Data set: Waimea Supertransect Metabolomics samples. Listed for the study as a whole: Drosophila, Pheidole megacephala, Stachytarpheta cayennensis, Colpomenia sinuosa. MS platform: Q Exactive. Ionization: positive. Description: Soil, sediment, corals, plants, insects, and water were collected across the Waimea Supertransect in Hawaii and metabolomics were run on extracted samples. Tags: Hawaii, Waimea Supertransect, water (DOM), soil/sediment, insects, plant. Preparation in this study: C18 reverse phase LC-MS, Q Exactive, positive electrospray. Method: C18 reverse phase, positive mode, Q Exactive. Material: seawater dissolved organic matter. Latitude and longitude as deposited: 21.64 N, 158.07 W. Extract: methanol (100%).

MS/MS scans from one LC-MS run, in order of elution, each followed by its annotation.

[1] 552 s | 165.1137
{83.0611 <63> [C4H7N2+]  107.0609 <87> [C6H7N2+]  119.0859 <2>  122.0719 <2>  123.0810 <3>  123.0911 <2>  124.0874 <53> [C6H10N3+]  125.0711 <2>  135.0632 <1>  148.0871 <100> [C8H10N3+]  165.1139 <90> [C8H13N4+ precursor]}
The ion is C8H13N4+.

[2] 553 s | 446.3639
{80.0504 <2>  81.0708 <3>  86.0717 <1>  93.0707 <3>  95.0865 <3>  99.0452 <1>  105.0709 <2>  106.0657 <2>  109.1024 <2>  119.0860 <4> [C9H11+]  121.1021 <2>  122.0974 <4>  123.0808 <7> [C8H11O+]  124.0763 <2>  140.1079 <3>  146.0966 <7> [C10H12N+]  147.0806 <20> [C10H11O+]  164.1072 <100> [C10H14NO+]  165.0913 <26> [C10H13O2+]  182.1191 <5> [C10H16NO2+]  184.8897 <7>  242.8495 <3>  243.1971 <2>  252.8769 <2>  309.2900 <2>  309.3200 <2>  310.8378 <1>  446.3624 <9> [C28H48NO3+ precursor]}
The ion is C28H48NO3+.

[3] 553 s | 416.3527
{79.0550 <6> [C6H7+]  81.0706 <16> [C6H9+]  83.0861 <6> [C6H11+]  91.0549 <20> [C7H7+]  93.0705 <54> [C7H9+]  95.0862 <34> [C7H11+]  105.0706 <5> [C8H9+]  107.0860 <6> [C8H11+]  109.1017 <16> [C8H13+]  110.0969 <11> [C7H12N+]  111.0810 <5> [C7H11O+]  119.0859 <45> [C9H11+]  121.1016 <10> [C9H13+]  131.0858 <5> [C10H11+]  133.1013 <6> [C10H13+]  135.1172 <6> [C10H15+]  136.1123 <33> [C9H14N+]  137.0962 <20> [C9H13O+]  138.1278 <6> [C9H16N+]  145.1015 <4> [C11H13+]  152.1077 <4> [C9H14NO+]  154.1228 <100> [C9H16NO+]  156.1387 <8> [C9H18NO+]  159.1174 <4> [C12H15+]  245.2271 <5> [C18H29+]  263.2374 <7> [C18H31O+]  398.3421 <9> [C27H44NO+]  416.3527 <74> [C27H46NO2+ precursor]}
The ion is C27H46NO2+.

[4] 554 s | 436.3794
{81.0705 <3> [C6H9+]  91.0549 <2> [C7H7+]  93.0706 <3> [C7H9+]  95.0862 <5> [C7H11+]  107.0855 <1> [C8H11+]  109.1017 <16> [C8H13+]  111.0809 <1> [C7H11O+]  111.1174 <2> [C8H15+]  119.0860 <4>  121.1017 <1> [C9H13+]  136.1121 <2>  137.0964 <6>  154.1228 <84> [C9H16NO+]  155.1070 <2> [C9H15O2+]  172.1334 <100> [C9H18NO2+]  184.8894 <1>  268.2513 <1>  309.3074 <2>  400.3594 <1>  401.3413 <1>  418.3700 <4>  436.3797 <4> [C27H50NO3+ precursor]}
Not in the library, but it fragments like FA 18:1 amide of gamma-aminobutyric acid offset by +68.0626 = +C5H8. That gives C27H49NO3 ([M+H]+). Treat the relationship as a lead only.

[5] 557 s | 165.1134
{83.0611 <60> [C4H7N2+]  95.0496 <2>  95.0860 <2>  102.0425 <1>  107.0609 <79> [C6H7N2+]  123.0923 <2>  124.0872 <47> [C6H10N3+]  148.0871 <100> [C8H10N3+]  165.1138 <87> [C8H13N4+ precursor]}
The ion is C8H13N4+.

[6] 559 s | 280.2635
{79.0550 <12> [C6H7+]  81.0706 <93> [C6H9+]  83.0862 <41> [C6H11+]  91.0549 <15> [C7H7+]  93.0705 <22> [C7H9+]  95.0861 <100> [C7H11+]  97.1017 <36> [C7H13+]  100.0762 <18> [C5H10NO+]  105.0704 <17> [C8H9+]  107.0860 <24> [C8H11+]  109.1017 <64> [C8H13+]  119.0860 <19> [C9H11+]  121.1015 <29> [C9H13+]  123.1171 <31> [C9H15+]  128.1075 <14> [C7H14NO+]  133.1012 <30> [C10H13+]  135.1171 <18> [C10H15+]  142.1231 <12> [C8H16NO+]  147.1171 <23> [C11H15+]  149.1329 <22> [C11H17+]  161.1326 <27>  163.1478 <16>  165.1640 <14> [C12H21+]  175.1485 <13>  179.1803 <15> [C13H23+]  245.2267 <69> [C18H29+]  263.2374 <75> [C18H31O+]  280.2636 <64> [C18H34NO+ precursor]}
The ion is C18H34NO+.

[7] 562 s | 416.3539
{79.0553 <4> [C6H7+]  81.0706 <11> [C6H9+]  83.0863 <5> [C6H11+]  91.0549 <14> [C7H7+]  93.0706 <42> [C7H9+]  95.0498 <4> [C6H7O+]  95.0861 <28> [C7H11+]  107.0861 <7> [C8H11+]  109.1017 <10> [C8H13+]  110.0970 <12> [C7H12N+]  119.0860 <43> [C9H11+]  120.0892 <6>  121.1018 <7> [C9H13+]  135.1169 <4> [C10H15+]  136.1122 <34> [C9H14N+]  137.0966 <19> [C9H13O+]  145.1014 <5> [C11H13+]  149.1335 <4>  152.1077 <5> [C9H14NO+]  154.1229 <100> [C9H16NO+]  245.2269 <6> [C18H29+]  263.2374 <4> [C18H31O+]  309.2922 <6>  309.3232 <7>  335.7879 <4>  397.1284 <4>  398.3437 <5> [C27H44NO+]  416.3534 <62> [C27H46NO2+ precursor]}
The ion is C27H46NO2+.

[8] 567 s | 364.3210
{82.0658 <52> [C5H8N+]  83.0499 <12> [C5H7O+]  90.9774 <8>  95.0866 <3>  100.0763 <100> [C5H10NO+]  182.2029 <2>  212.2471 <3>  332.2952 <3>  364.3229 <18> [C23H42NO2+ precursor]}
The ion is C23H42NO2+.

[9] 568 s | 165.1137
{83.0611 <60> [C4H7N2+]  107.0609 <79> [C6H7N2+]  123.0804 <1>  123.0922 <2>  124.0873 <43> [C6H10N3+]  125.0717 <1>  129.0409 <1>  147.0795 <1>  148.0871 <100> [C8H10N3+]  165.1139 <83> [C8H13N4+ precursor]}
The ion is C8H13N4+.

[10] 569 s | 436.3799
{81.0705 <2> [C6H9+]  91.0547 <2>  93.0705 <2> [C7H9+]  95.0862 <4> [C7H11+]  109.1017 <12> [C8H13+]  111.0812 <1>  111.1171 <2>  119.0860 <3>  121.1012 <1> [C9H13+]  136.1123 <2>  137.0962 <6> [C9H13O+]  154.1229 <100> [C9H16NO+]  155.1064 <1> [C9H15O2+]  172.1335 <38> [C9H18NO2+]  418.3701 <6>  436.3805 <1> [C27H50NO3+ precursor]}
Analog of FA 18:1 amide of gamma-aminobutyric acid; mass difference +68.0626, +C5H8. So [M+H]+ of C27H49NO3. The scaffold is a hypothesis.

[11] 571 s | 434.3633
{79.0549 <2>  81.0705 <6> [C6H9+]  83.0860 <2>  91.0548 <2>  93.0705 <5> [C7H9+]  95.0861 <21> [C7H11+]  97.1017 <10> [C7H13+]  107.0861 <2>  109.1016 <3>  111.0809 <2>  119.0861 <2>  123.0811 <5> [C8H11O+]  133.1010 <2>  135.0808 <3>  135.1166 <2>  138.0915 <3>  140.1072 <47> [C8H14NO+]  142.1230 <5> [C8H16NO+]  147.1171 <2>  152.1073 <5> [C9H14NO+]  154.1236 <2>  170.1169 <3>  170.1548 <2>  172.1334 <100> [C9H18NO2+]  174.1490 <3>  384.3253 <4>  402.3367 <4>  434.3637 <21> [C27H48NO3+ precursor]}
The ion is C27H48NO3+.

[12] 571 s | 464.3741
{79.0551 <6> [C6H7+]  81.0707 <13> [C6H9+]  82.0658 <100> [C5H8N+]  83.0499 <69> [C5H7O+]  83.0864 <6> [C6H11+]  93.0704 <17> [C7H9+]  95.0859 <23> [C7H11+]  97.0655 <12> [C6H9O+]  97.1018 <6> [C7H13+]  100.0762 <71> [C5H10NO+]  107.0863 <8> [C8H11+]  119.0863 <8> [C9H11+]  121.1016 <8> [C9H13+]  122.0967 <7> [C8H12N+]  123.0810 <22> [C8H11O+]  125.0599 <14> [C7H9O2+]  131.0860 <14> [C10H11+]  133.1016 <6> [C10H13+]  137.0963 <12> [C9H13O+]  140.1073 <6> [C8H14NO+]  147.0808 <12> [C10H11O+]  149.0968 <11> [C10H13O+]  155.1066 <7> [C9H15O2+]  164.1075 <12> [C10H14NO+]  165.0914 <47> [C10H13O2+]  182.1178 <22> [C10H16NO2+]  183.1017 <64> [C10H15O3+]  282.2798 <10> [C18H36NO+]}
The ion is C28H50NO4+.
